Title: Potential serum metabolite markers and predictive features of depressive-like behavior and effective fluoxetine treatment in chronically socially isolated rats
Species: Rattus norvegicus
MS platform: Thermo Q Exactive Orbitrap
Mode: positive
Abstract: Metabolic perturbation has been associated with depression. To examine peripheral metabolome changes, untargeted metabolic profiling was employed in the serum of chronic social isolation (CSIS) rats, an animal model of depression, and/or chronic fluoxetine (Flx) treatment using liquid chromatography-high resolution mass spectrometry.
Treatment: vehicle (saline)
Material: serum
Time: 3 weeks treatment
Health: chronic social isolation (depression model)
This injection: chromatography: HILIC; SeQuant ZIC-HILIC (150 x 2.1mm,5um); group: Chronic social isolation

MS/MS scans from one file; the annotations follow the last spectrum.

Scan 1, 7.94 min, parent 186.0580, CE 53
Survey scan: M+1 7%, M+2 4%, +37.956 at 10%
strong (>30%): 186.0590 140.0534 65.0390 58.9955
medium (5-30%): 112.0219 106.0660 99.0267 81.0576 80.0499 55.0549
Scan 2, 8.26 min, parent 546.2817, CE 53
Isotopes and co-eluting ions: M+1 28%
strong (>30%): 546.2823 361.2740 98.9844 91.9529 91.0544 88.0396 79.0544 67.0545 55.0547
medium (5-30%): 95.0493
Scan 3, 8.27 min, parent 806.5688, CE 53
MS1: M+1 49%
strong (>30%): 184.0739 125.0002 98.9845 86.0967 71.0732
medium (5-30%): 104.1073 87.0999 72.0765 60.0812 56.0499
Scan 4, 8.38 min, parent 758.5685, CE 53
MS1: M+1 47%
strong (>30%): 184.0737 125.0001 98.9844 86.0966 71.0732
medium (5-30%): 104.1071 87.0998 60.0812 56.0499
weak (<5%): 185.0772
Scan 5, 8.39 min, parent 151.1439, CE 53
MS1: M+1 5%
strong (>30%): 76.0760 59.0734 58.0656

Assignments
1 (186.0580): C8H12NO2S+; most likely C8H11NO2S as [M+H]+. No structure assigned.
Fragment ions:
55.0549 = C4H7+
58.9955 = C2H3S+
65.0390 = C5H5+
80.0499 = C5H6N+
99.0267 = C5H7S+ (C3H5NO2 lost)
106.0660 = C7H8N+ (CH4O2S lost)
112.0219 = C5H6NS+ (C3H6O2 lost)
140.0534 = C7H10NS+ (CH2O2 lost)
186.0590 = precursor
2 (546.2817): C26H45NO9P+; most likely C26H44NO9P as [M+H]+. No structure assigned.
Fragment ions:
55.0547 = C4H7+
67.0545 = C5H7+
79.0544 = C6H7+
88.0396 = C3H6NO2+
91.0544 = C7H7+
95.0493 = C6H7O+
98.9844 = H4O4P+
361.2740 = C23H37O3+
546.2823 = precursor
3 (806.5688): Lipid PC 38:6 (C46H80NO8P, [M+H]+); chains and positions are not fixed.
Fragment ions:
56.0499 = C3H6N+
60.0812 = C3H10N+
86.0967 = C5H12N+
98.9845 = H4O4P+
104.1073 = C5H14NO+
125.0002 = C2H6O4P+
184.0739 = C5H15NO4P+
4 (758.5685): C42H80NO8P, seen as [M+H]+: PC 34:2. Belongs to phosphatidylcholine.
Fragment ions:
86.0966 = C5H12N+
98.9844 = H4O4P+
104.1071 = C5H14NO+
125.0001 = C2H6O4P+
184.0737 = C5H15NO4P+
5 (151.1439): Composition C6H19N2O2+; not identified further. Likely class: Organonitrogen compounds.
Fragment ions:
58.0656 = C3H8N+ (C3H11NO2 lost)
76.0760 = C3H10NO+ (C3H9NO lost)
